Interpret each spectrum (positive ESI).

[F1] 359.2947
81.070 ... 32.81 <C6H9+>
95.084 ... 20.14
107.087 ... 16.28
108.089 ... 19.68
109.101 ... 23.54 <C8H13+>
119.086 ... 19.68 <C9H11+>
121.101 ... 49.32 <C9H13+>
123.117 ... 30.54 <C9H15+>
133.100 ... 16.75
135.083 ... 15.83
135.117 ... 100.00 <C10H15+>
136.122 ... 14.71
147.116 ... 19.91 <C11H15+>
149.089 ... 16.06
149.133 ... 94.34 <C11H17+>
150.137 ... 21.04
159.119 ... 26.46
161.136 ... 30.32
163.149 ... 44.34 <C12H19+>
164.153 ... 16.75
175.151 ... 17.87
177.126 ... 19.68
177.161 ... 20.14
181.123 ... 24.66 <C11H17O2+>
187.151 ... 25.12
189.164 ... 27.15 <C14H21+>
195.138 ... 39.60 <C12H19O2+>
203.183 ... 28.27
205.159 ... 21.26 <C14H21O+>
207.139 ... 16.75 <C13H19O2+>
213.166 ... 27.37
227.179 ... 21.50 <C17H23+>
235.167 ... 15.38
263.202 ... 16.06 <C17H27O2+ (loss of C7H12)>
323.272 ... 20.59 <C24H35+ (loss of 2 H2O)>
359.295 ... 14.71 <precursor>
Call: Composition C24H39O2+; not identified further. Likely class: Steroids and steroid derivatives. Observed at 4.3 min.

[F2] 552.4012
86.096 ... 2.87
104.107 ... 22.80 <C5H14NO+>
105.096 ... 1.23
125.001 ... 6.20 <C2H6O4P+>
184.074 ... 100.00
185.079 ... 7.28
258.113 ... 3.81
369.334 ... 2.60
532.359 ... 1.10
534.388 ... 2.97
550.384 ... 2.04
552.400 ... 12.87 <precursor>
Call: lysophosphatidylcholine; LPC 20:0; C28H58NO7P; [M+H]+. Branching and the place of the chain on the backbone are not determined. Observed at 4.6 min.

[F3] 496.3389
83.086 ... 5.86 <C6H11+>
86.080 ... 5.19
86.098 ... 7.04
97.105 ... 5.86
100.981 ... 5.36
104.107 ... 51.61 <C5H14NO+>
105.104 ... 5.19
109.101 ... 6.20 <C8H13+>
124.995 ... 6.20
155.003 ... 7.87
163.110 ... 4.35
165.092 ... 60.45
166.095 ... 6.70
183.871 ... 5.36
184.074 ... 100.00
185.031 ... 5.03
185.078 ... 10.22
191.094 ... 4.02
197.089 ... 5.36
209.138 ... 6.87
221.177 ... 5.36
258.090 ... 4.86 <C11H17NO4P+>
286.116 ... 5.19
303.171 ... 5.19
313.285 ... 12.23
314.277 ... 5.69
324.330 ... 6.87
333.171 ... 5.53
337.199 ... 5.19
341.293 ... 6.20
355.319 ... 18.59
356.326 ... 10.05
438.222 ... 6.03
443.364 ... 5.36
478.330 ... 9.05 <C24H49NO6P+ (loss of H2O)>
496.346 ... 11.05 <precursor>
Call: Composition C24H51NO7P+; not identified further. Likely class: Glycerophospholipids. Observed at 4.6 min.

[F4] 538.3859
86.095 ... 2.35
102.092 ... 1.10
102.925 ... 1.45
103.096 ... 1.13
104.107 ... 21.94 <C5H14NO+>
105.110 ... 2.09
121.083 ... 1.10
124.975 ... 1.04
125.001 ... 8.20 <C2H6O4P+>
137.134 ... 1.33
141.172 ... 1.13
143.013 ... 1.83
155.075 ... 1.01
166.063 ... 1.16
176.076 ... 1.10
181.028 ... 1.28
183.904 ... 1.04
184.074 ... 100.00
185.078 ... 12.82
258.112 ... 2.09
283.264 ... 3.31
340.277 ... 1.39
340.322 ... 4.38 <C21H42NO2+>
341.316 ... 1.33
355.320 ... 3.59
356.327 ... 2.17
357.322 ... 1.04
366.338 ... 1.13
369.336 ... 2.03
423.264 ... 1.13
461.296 ... 1.25
520.377 ... 4.49 <C27H55NO6P+ (loss of H2O)>
521.385 ... 1.39
538.386 ... 10.78 <precursor>
Call: Lipid: LPC 19:0 (C27H56NO7P, [M+H]+). Branching and the place of the chain on the backbone are not determined. Observed at 4.6 min.

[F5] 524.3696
86.098 ... 9.02
87.083 ... 3.76
104.107 ... 27.44 <C5H14NO+>
124.972 ... 3.26
125.002 ... 11.65
133.085 ... 5.01
163.016 ... 3.13
173.079 ... 4.14
177.105 ... 9.40
184.074 ... 100.00
184.101 ... 4.01
185.076 ... 7.77
225.109 ... 4.01
231.112 ... 3.13
234.137 ... 3.88
258.114 ... 5.76
259.108 ... 2.88
288.157 ... 3.76
327.203 ... 3.88
377.217 ... 4.26
447.288 ... 3.51
506.304 ... 4.39
506.351 ... 9.27
Call: Level 3: LPC 18:0 | C26H54NO7P | [M+H]+. Branching and the place of the chain on the backbone are not determined. Observed at 4.9 min.

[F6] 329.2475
79.055 ... 18.99 <C6H7+>
91.055 ... 43.51 <C7H7+>
93.070 ... 23.56 <C7H9+>
105.071 ... 57.47
107.085 ... 31.74 <C8H11+>
117.069 ... 47.36 <C9H9+>
119.085 ... 35.11 <C9H11+>
121.102 ... 42.07 <C9H13+>
129.069 ... 26.93 <C10H9+>
131.085 ... 100.00 <C10H11+>
133.100 ... 60.60
141.069 ... 25.24
143.086 ... 49.05 <C11H11+>
145.101 ... 85.35 <C11H13+>
147.118 ... 60.35
157.102 ... 29.32 <C12H13+>
159.086 ... 21.63
159.116 ... 33.89
161.132 ... 42.55 <C12H17+>
163.147 ... 23.32
165.093 ... 21.63
169.100 ... 27.64
171.116 ... 45.43 <C13H15+>
173.132 ... 37.99 <C13H17+>
175.148 ... 20.91 <C13H19+>
187.111 ... 34.13 <C13H15O+>
187.147 ... 37.99
188.153 ... 22.35
189.128 ... 20.43 <C13H17O+>
199.148 ... 20.43 <C15H19+>
201.166 ... 26.44
207.141 ... 20.43
213.165 ... 20.19 <C16H21+>
219.138 ... 27.17 <C14H19O2+>
247.167 ... 19.71
329.247 ... 54.59 <precursor>
Call: Composition C22H33O2+; not identified further. Observed at 5.4 min.

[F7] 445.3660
97.099 ... 8.57
107.084 ... 9.19
109.088 ... 7.35
123.072 ... 7.96
133.100 ... 7.35
135.083 ... 9.59
137.097 ... 8.78 <C9H13O+>
143.083 ... 6.94
149.096 ... 12.45 <C10H13O+>
150.099 ... 8.37
159.121 ... 6.94
163.112 ... 16.94 <C11H15O+>
165.091 ... 100.00 <C10H13O2+>
166.095 ... 18.77
173.132 ... 6.73 <C13H17+>
174.092 ... 7.76
175.113 ... 16.53 <C12H15O+>
175.147 ... 11.43
177.091 ... 16.13 <C11H13O2+>
185.129 ... 6.73
187.113 ... 11.22 <C13H15O+>
189.092 ... 20.41 <C12H13O2+>
189.128 ... 11.63 <C13H17O+>
190.093 ... 12.24
191.107 ... 13.88 <C12H15O2+>
191.183 ... 7.14
192.109 ... 6.94
203.111 ... 16.94
205.124 ... 22.85 <C13H17O2+>
219.144 ... 8.16
225.127 ... 7.14 <C16H17O+>
231.139 ... 23.47 <C15H19O2+>
284.142 ... 6.94
329.245 ... 9.80
359.262 ... 6.73
399.331 ... 6.73
Call: Composition C29H49O3+; not identified further. Likely class: Prenol lipids. Observed at 5.8 min.

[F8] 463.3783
95.084 ... 3.26
97.099 ... 3.06
107.088 ... 3.62
109.101 ... 5.42 <C8H13+>
111.116 ... 3.69
135.080 ... 3.29
149.096 ... 11.27 <C10H13O+>
149.132 ... 4.09
150.103 ... 3.79
163.076 ... 4.06 <C10H11O2+>
163.112 ... 13.29 <C11H15O+>
164.119 ... 3.49
165.091 ... 100.00 <C10H13O2+>
166.095 ... 10.93
173.098 ... 4.45
175.112 ... 6.41 <C12H15O+>
177.089 ... 17.94
177.123 ... 3.12
189.092 ... 4.19 <C12H13O2+>
189.128 ... 6.78 <C13H17O+>
191.108 ... 17.44
192.112 ... 3.49
201.127 ... 4.49 <C14H17O+>
203.106 ... 12.96 <C13H15O2+>
203.143 ... 5.65 <C14H19O+>
204.113 ... 3.82
205.123 ... 19.74 <C13H17O2+>
213.124 ... 4.45
215.143 ... 5.32 <C15H19O+>
217.122 ... 5.05 <C14H17O2+>
219.137 ... 11.13
231.138 ... 7.81 <C15H19O2+>
275.199 ... 3.36
301.217 ... 3.22
427.356 ... 13.93 <C29H47O2+ (loss of 2 H2O)>
428.356 ... 6.85
Call: Ion C29H51O4+, likely [M+H]+ of C29H50O4; structure open. Likely class: Prenol lipids. Observed at 5.9 min.
Chance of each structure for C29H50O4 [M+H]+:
0.22 Cc1c(C)c2c(c(C)c1O)CCC(C)(CCCC(C)CCCC(C)(O)CCCC(C)(C)O)O2
0.05 Cc1c(C)c2c(c(C)c1O)CCC(C)(CCCC(C)CC(O)CC(C)CCCC(C)(C)O)O2
0.04 CC1=C(C)C(=O)C(CCC(C)(O)CCCC(C)CCCC(C)CCCC(C)CO)=C(C)C1=O
0.69 something else

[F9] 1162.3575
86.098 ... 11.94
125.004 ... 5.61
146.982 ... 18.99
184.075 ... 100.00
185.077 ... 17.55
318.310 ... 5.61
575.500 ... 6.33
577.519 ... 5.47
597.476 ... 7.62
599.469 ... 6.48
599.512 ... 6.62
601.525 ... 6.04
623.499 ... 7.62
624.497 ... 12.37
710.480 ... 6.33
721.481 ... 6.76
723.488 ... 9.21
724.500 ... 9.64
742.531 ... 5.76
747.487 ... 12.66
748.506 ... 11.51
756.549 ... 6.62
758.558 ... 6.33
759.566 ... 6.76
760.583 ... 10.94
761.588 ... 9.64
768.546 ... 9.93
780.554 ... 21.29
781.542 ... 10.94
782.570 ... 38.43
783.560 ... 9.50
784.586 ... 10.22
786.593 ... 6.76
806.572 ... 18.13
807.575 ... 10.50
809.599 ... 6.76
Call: No confident match or formula. Observed at 6.0 min.

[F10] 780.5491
86.096 ... 1.70
125.000 ... 1.76
146.982 ... 28.49
164.993 ... 2.69
184.074 ... 100.00
185.076 ... 1.55
467.253 ... 1.04
575.499 ... 1.10
577.517 ... 7.23 <C37H69O4+>
578.522 ... 2.36
597.484 ... 2.10
599.499 ... 12.00
600.503 ... 4.25
721.477 ... 1.58
723.492 ... 10.19
724.494 ... 3.12
780.549 ... 1.38 <precursor>
Call: [M+H]+ of PC 36:5, C44H78NO8P. Observed at 6.4 min.

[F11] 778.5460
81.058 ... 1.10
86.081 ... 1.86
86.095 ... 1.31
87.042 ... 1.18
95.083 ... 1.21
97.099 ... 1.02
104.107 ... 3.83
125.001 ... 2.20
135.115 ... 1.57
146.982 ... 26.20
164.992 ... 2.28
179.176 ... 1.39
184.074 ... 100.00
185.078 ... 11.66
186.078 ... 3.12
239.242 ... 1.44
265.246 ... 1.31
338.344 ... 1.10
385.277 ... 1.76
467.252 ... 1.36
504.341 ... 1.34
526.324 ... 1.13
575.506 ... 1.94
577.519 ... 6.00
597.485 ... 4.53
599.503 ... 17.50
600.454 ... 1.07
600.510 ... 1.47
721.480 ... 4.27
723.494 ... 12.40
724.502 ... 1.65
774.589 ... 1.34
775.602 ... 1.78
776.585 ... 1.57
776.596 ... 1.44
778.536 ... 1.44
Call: No annotation. Observed at 6.7 min.

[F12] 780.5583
86.097 ... 2.09
109.103 ... 1.10
125.000 ... 2.40
146.982 ... 21.66
164.993 ... 2.66
184.075 ... 100.00
185.076 ... 3.17
577.520 ... 6.90 <C37H69O4+>
578.524 ... 2.74
599.500 ... 11.77
600.503 ... 3.32
723.492 ... 10.12
724.498 ... 3.23
Call: [M+H]+ of PC 36:5, C44H78NO8P. Observed at 6.8 min.

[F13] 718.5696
90.087 ... 1.27
104.106 ... 1.90
107.075 ... 1.19
109.102 ... 1.38
111.114 ... 1.16
119.086 ... 10.55 <C9H11+>
125.004 ... 2.50
132.013 ... 1.19
135.961 ... 1.23
143.012 ... 1.27
143.095 ... 1.38
157.101 ... 1.19
165.033 ... 1.23
172.013 ... 1.19
179.165 ... 1.16
184.019 ... 1.42
184.074 ... 100.00
185.036 ... 1.27
185.076 ... 4.92
186.083 ... 2.83
189.059 ... 1.45
224.074 ... 1.23
240.105 ... 1.30
245.108 ... 1.19
247.244 ... 1.23
265.249 ... 1.19
303.185 ... 1.53
304.201 ... 1.16
307.220 ... 1.23
454.349 ... 1.19
457.329 ... 1.27
522.481 ... 1.19
577.522 ... 11.78 <C37H69O4+>
578.515 ... 2.01
579.512 ... 1.16
718.566 ... 1.49
Call: Level 3: PC O-32:1 | C40H80NO7P | [M+H]+. Sum composition; the individual chains are not resolved. Observed at 6.8 min.

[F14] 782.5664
86.096 ... 1.95
124.999 ... 1.27
146.982 ... 25.68 <C2H5NaO4P+>
164.993 ... 2.84
184.074 ... 100.00
185.077 ... 3.38
467.253 ... 1.33
577.518 ... 8.15
578.522 ... 2.61
599.500 ... 11.81
600.504 ... 5.09
601.507 ... 1.11
723.492 ... 9.39 <C39H73NaO8P+ (loss of C3H9N)>
724.495 ... 3.89
725.502 ... 1.01
782.564 ... 11.64 <precursor>
Call: Composition C42H82NNaO8P+; not identified further. Likely class: Glycerophospholipids. Observed at 6.9 min.

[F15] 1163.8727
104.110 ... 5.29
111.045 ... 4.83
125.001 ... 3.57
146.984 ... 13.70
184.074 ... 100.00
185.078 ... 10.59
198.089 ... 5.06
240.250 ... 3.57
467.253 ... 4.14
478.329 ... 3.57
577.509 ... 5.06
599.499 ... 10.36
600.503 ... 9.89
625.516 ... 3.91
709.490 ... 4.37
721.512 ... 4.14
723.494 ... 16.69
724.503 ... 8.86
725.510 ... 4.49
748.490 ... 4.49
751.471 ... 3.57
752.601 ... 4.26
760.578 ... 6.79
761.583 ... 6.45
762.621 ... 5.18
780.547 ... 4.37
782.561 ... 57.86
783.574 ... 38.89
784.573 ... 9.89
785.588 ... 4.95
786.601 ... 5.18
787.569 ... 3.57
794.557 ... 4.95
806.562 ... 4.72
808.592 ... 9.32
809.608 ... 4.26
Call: No annotation. Observed at 6.9 min.

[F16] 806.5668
87.023 ... 3.13
109.101 ... 5.06 <C8H13+>
124.999 ... 4.99 <C2H6O4P+>
146.983 ... 67.97
147.989 ... 3.46
148.990 ... 3.59
149.095 ... 3.66
164.994 ... 6.79
165.991 ... 3.53
184.074 ... 100.00
185.078 ... 6.19
205.199 ... 3.26
239.234 ... 3.73
263.237 ... 3.06
265.250 ... 3.26
313.273 ... 4.93 <C19H37O3+>
465.236 ... 3.59
491.248 ... 7.86
528.356 ... 3.26
600.490 ... 2.73
601.518 ... 11.92 <C39H69O4+>
602.523 ... 6.92
603.534 ... 4.99 <C39H71O4+>
604.537 ... 4.26
605.553 ... 2.93
623.503 ... 37.08
624.505 ... 20.24
625.513 ... 17.91
626.528 ... 6.19
627.538 ... 2.73
723.492 ... 2.86
747.490 ... 23.63
748.499 ... 8.72
749.510 ... 10.85 <C43H74O8P+ (loss of C3H7N)>
750.511 ... 7.19 <C42H73NO8P+ (loss of C4H8)>
806.564 ... 16.38 <precursor>
Call: Ion C46H81NO8P+, likely [M+H]+ of C46H80NO8P; structure open. Likely class: Glycerophospholipids. Observed at 7.0 min.

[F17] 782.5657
86.096 ... 3.34
95.085 ... 1.71
125.001 ... 2.34
146.982 ... 50.05 <C2H5NaO4P+>
147.985 ... 3.00
164.993 ... 4.76 <C2H7NaO5P+>
184.074 ... 100.00
185.078 ... 3.30
239.238 ... 1.51
441.230 ... 1.13
467.255 ... 2.03
577.517 ... 14.03 <C35H70NaO4+>
578.523 ... 5.21
579.530 ... 1.13
599.499 ... 20.56
600.504 ... 10.30
601.506 ... 3.34
723.491 ... 16.76 <C39H73NaO8P+ (loss of C3H9N)>
724.496 ... 7.82
725.499 ... 2.60
782.565 ... 27.15 <precursor>
Call: Composition C42H82NNaO8P+; not identified further. Likely class: Glycerophospholipids. Observed at 7.4 min.

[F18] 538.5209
91.056 ... 2.19
94.065 ... 1.84
95.086 ... 2.02
109.104 ... 1.84
114.096 ... 2.59
123.112 ... 1.96
160.115 ... 1.84
165.158 ... 2.13
179.173 ... 2.13
180.043 ... 1.96
181.162 ... 1.84
202.167 ... 1.90
211.089 ... 1.90
236.238 ... 5.76 <C16H30N+>
252.269 ... 13.18 <C17H34N+>
253.273 ... 1.90
254.255 ... 1.90
254.289 ... 2.36
264.209 ... 4.03
264.269 ... 100.00 <C18H34N+>
265.271 ... 22.05
266.269 ... 3.40
267.290 ... 2.36
268.309 ... 1.90
281.260 ... 3.17
281.294 ... 14.56
281.956 ... 1.96
282.280 ... 71.09 <C18H36NO+>
283.282 ... 19.12
284.289 ... 2.53
299.262 ... 1.96
299.303 ... 16.70
300.288 ... 3.11
300.317 ... 3.74
520.510 ... 2.07
536.600 ... 2.42
Call: Lipid: Cer 18:1;O2/16:0 (C34H67NO3, [M+H]+). Double-bond positions are not determined. Observed at 7.5 min.

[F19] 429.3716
97.103 ... 5.66
109.102 ... 10.82 <C8H13+>
125.063 ... 5.29
135.082 ... 14.15
137.054 ... 7.50
137.099 ... 10.33
149.098 ... 25.46
149.133 ... 6.03 <C11H17+>
159.121 ... 6.52
161.097 ... 5.29 <C11H13O+>
162.071 ... 9.96
163.110 ... 18.70
165.091 ... 100.00 <C10H13O2+>
166.093 ... 9.35
167.096 ... 9.10
173.102 ... 11.32
175.114 ... 7.38
176.117 ... 7.26
177.092 ... 32.35 <C11H13O2+>
177.123 ... 6.03
179.108 ... 5.41
187.114 ... 8.86
189.125 ... 5.41
190.137 ... 5.29
191.107 ... 44.78 <C12H15O2+>
192.112 ... 6.15
200.120 ... 7.75
202.139 ... 5.04
203.106 ... 5.91
204.117 ... 6.27
205.125 ... 21.64
219.139 ... 14.51 <C14H19O2+>
233.153 ... 10.82 <C15H21O2+>
345.285 ... 5.04
401.326 ... 7.50
429.370 ... 14.64 <precursor>
Call: Composition C29H49O2+; not identified further. Observed at 7.6 min.

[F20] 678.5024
86.093 ... 4.97
104.113 ... 6.29
117.094 ... 4.82
160.044 ... 4.68
184.074 ... 100.00
185.081 ... 11.55 <C9H13O4+>
193.197 ... 6.14
264.246 ... 5.85
266.285 ... 4.97 <C18H36N+>
311.299 ... 3.95
389.239 ... 4.97
439.198 ... 11.55
440.208 ... 4.24
461.264 ... 4.39
495.176 ... 3.22
495.252 ... 9.94
496.193 ... 4.39
496.260 ... 8.04
497.276 ... 5.70
551.263 ... 7.75
551.332 ... 15.21
553.340 ... 6.43
607.384 ... 5.41
608.404 ... 5.99
609.382 ... 4.39
629.402 ... 5.99
661.670 ... 4.97
663.433 ... 3.66
664.444 ... 3.36
675.576 ... 4.53
678.500 ... 5.41
Call: [M+H]+ of PC 28:0, C36H72NO8P (rule-based lipid annotation). Sum composition; the individual chains are not resolved. Observed at 8.0 min.

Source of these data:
Source: Mus musculus
Acquired on: impact
This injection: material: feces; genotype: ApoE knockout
Data set: ApoE-Knockout Mice Hypoxia Antibiotics
MassIVE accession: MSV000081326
